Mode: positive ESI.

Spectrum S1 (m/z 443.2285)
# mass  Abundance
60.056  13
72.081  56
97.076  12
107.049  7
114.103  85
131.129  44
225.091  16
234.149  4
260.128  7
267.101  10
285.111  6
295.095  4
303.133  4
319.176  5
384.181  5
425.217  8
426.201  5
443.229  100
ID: C23H31N4O5+; most likely C23H30N4O5 as [M+H]+. No structure assigned. Observed at 3.1 min.
Annotated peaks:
- m/z 72.081 C4H10N+
- m/z 97.076 C5H9N2+
- m/z 107.049 C7H7O+
- m/z 114.103 C5H12N3+
- m/z 131.129 C5H15N4+
- m/z 225.091 C15H13O2+
- m/z 234.149 C14H20NO2+
- m/z 260.128 C15H18NO3+ loss of C8H13N3O2
- m/z 267.101 C17H15O3+ loss of C6H16N4O2
- m/z 303.133 C16H19N2O4+ loss of C7H12N2O
- m/z 319.176 C16H23N4O3+ loss of C7H8O2
- m/z 384.181 C22H26NO5+ loss of CH5N3
- m/z 425.217 C23H29N4O4+ loss of H2O
- m/z 426.201 C23H28N3O5+ loss of NH3
- m/z 443.229 precursor

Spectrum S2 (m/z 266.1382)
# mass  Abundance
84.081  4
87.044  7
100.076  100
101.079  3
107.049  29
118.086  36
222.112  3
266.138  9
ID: The ion is C14H20NO4+. Observed at 2.8 min.
Annotated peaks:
- m/z 87.044 C4H7O2+ loss of C10H13NO2
- m/z 100.076 C5H10NO+ loss of C9H10O3
- m/z 107.049 C7H7O+ loss of C7H13NO3
- m/z 118.086 C5H12NO2+ loss of C9H8O2
- m/z 266.138 precursor

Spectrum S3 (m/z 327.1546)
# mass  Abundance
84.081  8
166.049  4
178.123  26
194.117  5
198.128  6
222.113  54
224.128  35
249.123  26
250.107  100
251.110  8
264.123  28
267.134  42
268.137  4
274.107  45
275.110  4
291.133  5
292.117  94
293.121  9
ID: Ion formula probably C15H23N2O6+. Observed at 2.8 min.
Annotated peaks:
- m/z 84.081 C5H10N+
- m/z 166.049 C8H8NO3+ loss of C7H15NO3
- m/z 178.123 C11H16NO+ loss of C4H7NO5
- m/z 194.117 C11H16NO2+ loss of C4H7NO4
- m/z 198.128 C14H16N+ loss of CH7NO6
- m/z 222.113 C12H16NO3+ loss of C3H7NO3
- m/z 224.128 C12H18NO3+ loss of C3H5NO3
- m/z 249.123 C13H17N2O3+ loss of C2H6O3
- m/z 250.107 C13H16NO4+ loss of C2H7NO2
- m/z 264.123 C14H18NO4+ loss of CH5NO2
- m/z 267.134 C13H19N2O4+ loss of C2H4O2
- m/z 274.107 C15H16NO4+ loss of 2 H2O + NH3
- m/z 291.133 C15H19N2O4+ loss of 2 H2O
- m/z 292.117 C15H18NO5+ loss of H2O + NH3

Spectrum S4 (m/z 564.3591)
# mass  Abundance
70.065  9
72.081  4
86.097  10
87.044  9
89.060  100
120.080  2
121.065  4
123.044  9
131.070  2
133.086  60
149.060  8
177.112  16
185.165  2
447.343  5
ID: The ion is C24H54NO13+. Likely class: Organooxygen compounds. Observed at 3.0 min.
Annotated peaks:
- m/z 87.044 C4H7O2+
- m/z 89.060 C4H9O2+
- m/z 121.065 C8H9O+
- m/z 123.044 C7H7O2+
- m/z 133.086 C6H13O3+
- m/z 149.060 C9H9O2+
- m/z 177.112 C8H17O4+

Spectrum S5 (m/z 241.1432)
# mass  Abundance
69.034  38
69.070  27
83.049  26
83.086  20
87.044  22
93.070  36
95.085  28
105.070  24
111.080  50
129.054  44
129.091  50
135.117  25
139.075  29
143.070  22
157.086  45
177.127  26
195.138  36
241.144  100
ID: C13H21O4+ fits the precursor and fragments; [M+H]+ of C13H20O4. Structure not assigned. Observed at 3.1 min.
Annotated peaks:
- m/z 69.034 C4H5O+ loss of C9H16O3
- m/z 69.070 C5H9+ loss of C8H12O4
- m/z 83.049 C5H7O+ loss of C8H14O3
- m/z 83.086 C6H11+ loss of C7H10O4
- m/z 87.044 C4H7O2+ loss of C9H14O2
- m/z 93.070 C7H9+ loss of C6H12O4
- m/z 95.085 C7H11+ loss of C6H10O4
- m/z 105.070 C8H9+ loss of C5H12O4
- m/z 111.080 C7H11O+ loss of C6H10O3
- m/z 129.054 C6H9O3+ loss of C7H12O
- m/z 129.091 C7H13O2+ loss of C6H8O2
- m/z 135.117 C10H15+ loss of C3H6O4
- m/z 139.075 C8H11O2+ loss of C5H10O2
- m/z 143.070 C7H11O3+ loss of C6H10O
- m/z 157.086 C8H13O3+ loss of C5H8O
- m/z 177.127 C12H17O+ loss of CH2O2 + H2O
- m/z 195.138 C12H19O2+ loss of CH2O2
- m/z 241.144 precursor

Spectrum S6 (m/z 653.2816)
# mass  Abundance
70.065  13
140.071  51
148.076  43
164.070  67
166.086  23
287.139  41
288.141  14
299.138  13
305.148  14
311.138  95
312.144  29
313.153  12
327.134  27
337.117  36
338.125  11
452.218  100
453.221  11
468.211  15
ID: Level 4: C36H39F3N2O6 | [M+H]+. Observed at 2.9 min.
Annotated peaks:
- m/z 70.065 C4H8N+
- m/z 140.071 C7H10NO2+
- m/z 148.076 C9H10NO+
- m/z 164.070 C9H10NO2+
- m/z 166.086 C9H12NO2+
- m/z 287.139 C16H19N2O3+
- m/z 299.138 C17H19N2O3+
- m/z 305.148 C14H20F3N2O2+
- m/z 313.153 C16H20F3N2O+
- m/z 338.125 C19H18N2O4+•
- m/z 468.211 C34H27FN+ loss of C2H13F2NO6

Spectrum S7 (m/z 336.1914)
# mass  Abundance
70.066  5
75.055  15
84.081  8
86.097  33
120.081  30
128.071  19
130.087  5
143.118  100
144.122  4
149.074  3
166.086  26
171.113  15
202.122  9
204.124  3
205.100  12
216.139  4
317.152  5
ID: C17H26N3O4+; most likely C17H25N3O4 as [M+H]+. No structure assigned. Observed at 2.9 min.
Chance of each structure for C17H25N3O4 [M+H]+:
- Gly-Leu-Phe, CC(C)CC(NC(=O)CN)C(=O)NC(Cc1ccccc1)C(=O)O: 20%
- Leu-Gly-Phe, CC(C)CC(N)C(=O)NCC(=O)NC(Cc1ccccc1)C(=O)O: 5%
- Val-Ala-Phe, CC(NC(=O)C(N)C(C)C)C(=O)NC(Cc1ccccc1)C(=O)O: 4%
- something else: 71%
Annotated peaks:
- m/z 70.066 C4H8N+
- m/z 75.055 C2H7N2O+
- m/z 84.081 C5H10N+
- m/z 86.097 C5H12N+
- m/z 120.081 C8H10N+
- m/z 128.071 C6H10NO2+
- m/z 130.087 C6H12NO2+
- m/z 143.118 C7H15N2O+ loss of C10H11NO3
- m/z 166.086 C9H12NO2+ loss of C8H14N2O2
- m/z 171.113 C8H15N2O2+ loss of C9H11NO2
- m/z 202.122 C13H16NO+ loss of C4H10N2O3
- m/z 216.139 C14H18NO+ loss of C3H8N2O3

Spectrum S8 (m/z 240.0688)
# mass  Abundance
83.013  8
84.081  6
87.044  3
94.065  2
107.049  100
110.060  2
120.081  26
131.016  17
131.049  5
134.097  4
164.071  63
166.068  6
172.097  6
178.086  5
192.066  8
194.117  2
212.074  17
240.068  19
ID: Best formula C11H13NO3S as [M+H]+; not identified further. Observed at 2.9 min.
Annotated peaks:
- m/z 83.013 C4H3O2+ loss of C7H11NOS
- m/z 84.081 C5H10N+ loss of C6H4O3S
- m/z 107.049 C7H7O+ loss of C4H7NO2S
- m/z 120.081 C8H10N+ loss of C3H4O3S
- m/z 131.016 C5H7O2S+ loss of C6H7NO
- m/z 131.049 C9H7O+ loss of C2H7NO2S
- m/z 134.097 C9H12N+ loss of C2H2O3S
- m/z 164.071 C9H10NO2+ loss of C2H4OS
- m/z 166.068 C9H12NS+ loss of C2H2O3
- m/z 178.086 C10H12NO2+ loss of CH2OS
- m/z 192.066 C10H10NO3+ loss of CH4S
- m/z 212.074 C10H14NO2S+ loss of CO
- m/z 240.068 precursor

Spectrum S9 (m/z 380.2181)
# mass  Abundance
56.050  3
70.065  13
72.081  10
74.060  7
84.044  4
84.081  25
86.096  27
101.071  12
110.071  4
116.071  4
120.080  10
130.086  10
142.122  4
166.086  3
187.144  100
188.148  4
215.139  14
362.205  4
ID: C19H30N3O5+; most likely C19H29N3O5 as [M+H]+. No structure assigned. Observed at 2.8 min.
Chance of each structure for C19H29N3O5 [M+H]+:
- Thr-Ile-Phe, CCC(C)C(NC(=O)C(N)C(C)O)C(=O)NC(Cc1ccccc1)C(=O)O: 44%
- Thr-Leu-Phe, CC(C)CC(NC(=O)C(N)C(C)O)C(=O)NC(Cc1ccccc1)C(=O)O: 7%
- something else: 49%
Annotated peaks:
- m/z 70.065 C4H8N+
- m/z 72.081 C4H10N+
- m/z 74.060 C3H8NO+
- m/z 84.044 C4H6NO+
- m/z 84.081 C5H10N+
- m/z 86.096 C5H12N+
- m/z 101.071 C4H9N2O+
- m/z 110.071 C5H8N3+
- m/z 120.080 C8H10N+
- m/z 130.086 C6H12NO2+
- m/z 187.144 C9H19N2O2+ loss of C10H11NO3
- m/z 215.139 C10H19N2O3+ loss of C9H11NO2

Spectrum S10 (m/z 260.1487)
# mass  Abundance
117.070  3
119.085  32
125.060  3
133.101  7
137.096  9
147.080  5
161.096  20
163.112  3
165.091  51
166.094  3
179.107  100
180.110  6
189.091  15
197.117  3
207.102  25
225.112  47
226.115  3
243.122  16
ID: The ion is C12H22NO5+. Observed at 2.7 min.
Annotated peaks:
- m/z 119.085 C9H11+ loss of C3H11NO5
- m/z 133.101 C10H13+ loss of C2H9NO5
- m/z 137.096 C9H13O+ loss of C3H9NO4
- m/z 147.080 C10H11O+ loss of C2H11NO4
- m/z 161.096 C11H13O+ loss of CH9NO4
- m/z 165.091 C10H13O2+ loss of C2H9NO3
- m/z 179.107 C11H15O2+ loss of CH7NO3
- m/z 189.091 C12H13O2+ loss of H9NO3
- m/z 207.102 C12H15O3+ loss of 2 H2O + NH3
- m/z 225.112 C12H17O4+ loss of H2O + NH3
- m/z 243.122 C12H19O5+ loss of NH3

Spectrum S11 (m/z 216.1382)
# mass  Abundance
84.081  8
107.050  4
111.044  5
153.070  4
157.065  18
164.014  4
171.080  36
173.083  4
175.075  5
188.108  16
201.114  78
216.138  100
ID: Ion formula probably C14H18NO+. Observed at 3.1 min.
Annotated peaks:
- m/z 84.081 C5H10N+ loss of C9H8O
- m/z 107.050 C7H7O+ loss of C7H11N
- m/z 153.070 C12H9+ loss of C2H9NO
- m/z 157.065 C11H9O+ loss of C3H9N
- m/z 171.080 C12H11O+ loss of C2H7N
- m/z 188.108 C12H14NO+ loss of C2H4
- m/z 201.114 C13H15NO+•
- m/z 216.138 precursor

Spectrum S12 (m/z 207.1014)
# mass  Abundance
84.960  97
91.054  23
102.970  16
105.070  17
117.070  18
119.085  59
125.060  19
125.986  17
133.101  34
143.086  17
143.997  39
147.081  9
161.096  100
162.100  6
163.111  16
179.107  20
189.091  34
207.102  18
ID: The ion is C12H15O3+. Observed at 2.7 min.
Chance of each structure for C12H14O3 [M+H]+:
- 4-methyl-2-oxatricyclo[6.3.1.04,12]dodec-7-ene-3,9-dione, CC12CCC=C3C(=O)CCC(OC1=O)C32: 8%
- 3a,4,5,6,9,10-hexahydro-1H-benzo[d][1]benzofuran-2,8-dione, O=C1C=C2CCCC3OC(=O)CC23CC1: 8%
- CC12CCC(=O)C1C1(C=CC(=O)O1)CC2: 6%
- something else: 78%
Annotated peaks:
- m/z 91.054 C7H7+ loss of C5H8O3
- m/z 105.070 C8H9+ loss of C4H6O3
- m/z 117.070 C9H9+ loss of C3H6O3
- m/z 119.085 C9H11+ loss of C3H4O3
- m/z 125.060 C7H9O2+ loss of C5H6O
- m/z 133.101 C10H13+ loss of C2H2O3
- m/z 143.086 C11H11+ loss of CH2O2 + H2O
- m/z 147.081 C10H11O+ loss of C2H4O2
- m/z 161.096 C11H13O+ loss of CH2O2
- m/z 163.111 C11H15O+ loss of CO2
- m/z 179.107 C11H15O2+ loss of CO
- m/z 189.091 C12H13O2+ loss of H2O
- m/z 207.102 precursor

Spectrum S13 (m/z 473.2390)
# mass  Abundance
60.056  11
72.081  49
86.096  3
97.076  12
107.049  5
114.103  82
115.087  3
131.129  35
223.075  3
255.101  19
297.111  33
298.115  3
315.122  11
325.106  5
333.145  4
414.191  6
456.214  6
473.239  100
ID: C24H33N4O6+; most likely C24H32N4O6 as [M+H]+. No structure assigned. Observed at 3.1 min.
Annotated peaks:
- m/z 72.081 C4H10N+
- m/z 86.096 C5H12N+
- m/z 97.076 C5H9N2+
- m/z 107.049 C7H7O+
- m/z 114.103 C5H12N3+
- m/z 131.129 C5H15N4+
- m/z 255.101 C16H15O3+
- m/z 297.111 C18H17O4+ loss of C6H16N4O2
- m/z 315.122 C18H19O5+ loss of C6H14N4O
- m/z 325.106 C19H17O5+ loss of C5H16N4O
- m/z 333.145 C17H21N2O5+ loss of C7H12N2O
- m/z 414.191 C23H28NO6+ loss of CH5N3
- m/z 456.214 C24H30N3O6+ loss of NH3
- m/z 473.239 precursor

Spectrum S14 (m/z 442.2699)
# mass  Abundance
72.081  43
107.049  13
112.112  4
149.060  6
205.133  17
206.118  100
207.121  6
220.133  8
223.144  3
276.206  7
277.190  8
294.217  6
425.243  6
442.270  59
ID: C25H36N3O4+; most likely C25H35N3O4 as [M+H]+. No structure assigned. Observed at 2.8 min.
Chance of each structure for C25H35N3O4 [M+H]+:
- NCCCCN(CCCNC(=O)CCc1ccc(O)cc1)C(=O)CCc1ccc(O)cc1 (in silico): 17%
- O=C(CCc1ccc(O)cc1)NCCCCNCCCNC(=O)CCc1ccc(O)cc1 (in silico): 3%
- something else: 80%
Annotated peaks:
- m/z 72.081 C4H10N+
- m/z 107.049 C7H7O+
- m/z 149.060 C9H9O2+
- m/z 205.133 C12H17N2O+
- m/z 206.118 C12H16NO2+
- m/z 220.133 C13H18NO2+
- m/z 276.206 C16H26N3O+ loss of C9H10O3
- m/z 294.217 C16H28N3O2+ loss of C9H8O2
- m/z 425.243 C25H33N2O4+ loss of NH3
- m/z 442.270 precursor

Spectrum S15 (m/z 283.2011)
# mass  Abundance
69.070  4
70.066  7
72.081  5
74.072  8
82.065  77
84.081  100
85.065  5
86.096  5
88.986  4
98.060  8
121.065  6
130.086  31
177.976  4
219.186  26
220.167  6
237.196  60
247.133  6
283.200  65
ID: The ion is C15H27N2O3+. Likely class: Carboxylic acids and derivatives. Observed at 3.0 min.
Annotated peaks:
- m/z 69.070 C5H9+
- m/z 70.066 C4H8N+
- m/z 72.081 C4H10N+
- m/z 82.065 C5H8N+
- m/z 84.081 C5H10N+ loss of C10H17NO3
- m/z 85.065 C5H9O+ loss of C10H18N2O2
- m/z 86.096 C5H12N+ loss of C10H15NO3
- m/z 98.060 C5H8NO+ loss of C10H19NO2
- m/z 121.065 C8H9O+ loss of C7H18N2O2
- m/z 130.086 C6H12NO2+ loss of C9H15NO
- m/z 219.186 C14H23N2+ loss of CH2O2 + H2O
- m/z 237.196 C14H25N2O+ loss of CH2O2
- m/z 283.200 precursor

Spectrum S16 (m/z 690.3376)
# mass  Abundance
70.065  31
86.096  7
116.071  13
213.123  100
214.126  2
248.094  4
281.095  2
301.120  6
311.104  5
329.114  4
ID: The ion is C30H52N5O11S+. Observed at 3.1 min.
Annotated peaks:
- m/z 70.065 C4H8N+
- m/z 86.096 C5H12N+
- m/z 116.071 C5H10NO2+
- m/z 213.123 C10H17N2O3+
- m/z 329.114 C17H17N2O5+

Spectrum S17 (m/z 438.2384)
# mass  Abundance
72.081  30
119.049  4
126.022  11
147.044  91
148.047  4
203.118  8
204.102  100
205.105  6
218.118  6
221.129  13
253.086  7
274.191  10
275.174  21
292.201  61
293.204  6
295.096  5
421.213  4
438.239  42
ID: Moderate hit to Dicoumaroyl Spermidine, O=C(C=Cc1ccc(O)cc1)NCCCCNCCCNC(=O)C=Cc1ccc(O)cc1; C25H31N3O4 as [M+H]+. The formula is firmer than the structure. Class: Benzenoids / Benzene and substituted derivatives. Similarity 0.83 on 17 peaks. Observed at 3.1 min.
Annotated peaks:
- m/z 72.081 C4H10N+
- m/z 119.049 C8H7O+
- m/z 147.044 C9H7O2+
- m/z 203.118 C12H15N2O+
- m/z 204.102 C12H14NO2+
- m/z 221.129 C12H17N2O2+
- m/z 274.191 C16H24N3O+ loss of C9H8O3
- m/z 275.174 C16H23N2O2+ loss of C9H9NO2
- m/z 292.201 C16H26N3O2+ loss of C9H6O2
- m/z 421.213 C25H29N2O4+ loss of NH3
- m/z 438.239 precursor

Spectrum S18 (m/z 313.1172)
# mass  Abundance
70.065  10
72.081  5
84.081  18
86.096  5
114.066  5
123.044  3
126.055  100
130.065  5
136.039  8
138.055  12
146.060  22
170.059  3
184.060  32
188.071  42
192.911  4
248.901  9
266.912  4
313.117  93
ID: C17H17N2O4+; most likely C17H16N2O4 as [M+H]+. No structure assigned. Observed at 2.7 min.
Chance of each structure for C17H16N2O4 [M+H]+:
- Calipyridone C, Cc1cc(O)cc(=O)n1C(Cc1c[nH]c2ccccc12)C(=O)O: 50%
- 2-(2,6-dihydroxyanilino)-3-(1H-indol-3-yl)propanoic acid, O=C(O)C(Cc1c[nH]c2ccccc12)Nc1c(O)cccc1O: 3%
- something else: 47%
Annotated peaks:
- m/z 70.065 C4H8N+
- m/z 72.081 C4H10N+
- m/z 84.081 C5H10N+
- m/z 126.055 C6H8NO2+ loss of C11H9NO2
- m/z 130.065 C9H8N+ loss of C8H9NO4
- m/z 136.039 C7H6NO2+ loss of C10H11NO2
- m/z 138.055 C7H8NO2+ loss of C10H9NO2
- m/z 146.060 C9H8NO+ loss of C8H9NO3
- m/z 184.060 C8H10NO4+ loss of C9H7N
- m/z 188.071 C11H10NO2+ loss of C6H7NO2
- m/z 313.117 precursor

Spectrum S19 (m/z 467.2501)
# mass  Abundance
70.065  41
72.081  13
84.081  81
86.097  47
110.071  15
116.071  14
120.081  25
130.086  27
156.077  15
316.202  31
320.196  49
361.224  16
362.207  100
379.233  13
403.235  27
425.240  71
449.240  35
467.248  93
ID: C22H35N4O7+; most likely C22H34N4O7 as [M+H]+. No structure assigned. Likely class: Carboxylic acids and derivatives. Observed at 3.1 min.
Annotated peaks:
- m/z 70.065 C4H8N+
- m/z 72.081 C4H10N+
- m/z 84.081 C5H10N+
- m/z 86.097 C5H12N+
- m/z 110.071 C5H8N3+
- m/z 116.071 C5H10NO2+
- m/z 120.081 C8H10N+
- m/z 130.086 C6H12NO2+
- m/z 156.077 C6H10N3O2+
- m/z 316.202 C18H26N3O2+ loss of C4H9NO5
- m/z 320.196 C17H26N3O3+ loss of C5H9NO4
- m/z 361.224 C19H29N4O3+ loss of C3H6O4
- m/z 362.207 C19H28N3O4+ loss of C3H7NO3
- m/z 379.233 C19H31N4O4+ loss of C3H4O3
- m/z 403.235 C21H31N4O4+ loss of CH2O2 + H2O
- m/z 425.240 C20H33N4O6+ loss of C2H2O
- m/z 449.240 C22H33N4O6+ loss of H2O
- m/z 467.248 precursor

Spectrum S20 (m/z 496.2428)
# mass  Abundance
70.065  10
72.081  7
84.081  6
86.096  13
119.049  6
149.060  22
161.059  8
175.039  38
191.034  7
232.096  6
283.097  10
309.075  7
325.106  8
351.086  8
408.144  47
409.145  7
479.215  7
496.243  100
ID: C27H34N3O6+; most likely C27H33N3O6 as [M+H]+. No structure assigned. Observed at 2.9 min.
Chance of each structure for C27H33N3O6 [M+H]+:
- COc1ccc2cc1Oc1cc(cc(OC)c1O)C=CC(=O)NCCCCNCCCNC(=O)C=C2: 7%
- COc1cc2ccc1Oc1cc(cc(OC)c1O)C=CC(=O)NCCCCNCCCNC(=O)C=C2 (in silico): 5%
- COc1c2ccc(c1OC)Oc1cc(ccc1O)C=CC(=O)NCCCNCCCCNC(=O)C=C2: 4%
- something else: 84%
Annotated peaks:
- m/z 70.065 C4H8N+
- m/z 72.081 C4H10N+
- m/z 84.081 C5H10N+
- m/z 86.096 C5H12N+
- m/z 119.049 C8H7O+
- m/z 149.060 C9H9O2+
- m/z 161.059 C10H9O2+
- m/z 175.039 C10H7O3+
- m/z 191.034 C10H7O4+
- m/z 232.096 C13H14NO3+
- m/z 283.097 C17H15O4+
- m/z 351.086 C20H15O6+ loss of C7H19N3
- m/z 408.144 C23H22NO6+ loss of C4H12N2
- m/z 496.243 precursor

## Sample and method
Organism or sample type: Mus musculus
MS platform: Q Exactive
Preparation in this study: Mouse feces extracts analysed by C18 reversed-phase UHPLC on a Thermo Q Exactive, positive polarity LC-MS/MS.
Genotype: ob/ob leptin-deficient
Material: feces
Medium: normal chow diet
Project: SEED - Fpr1
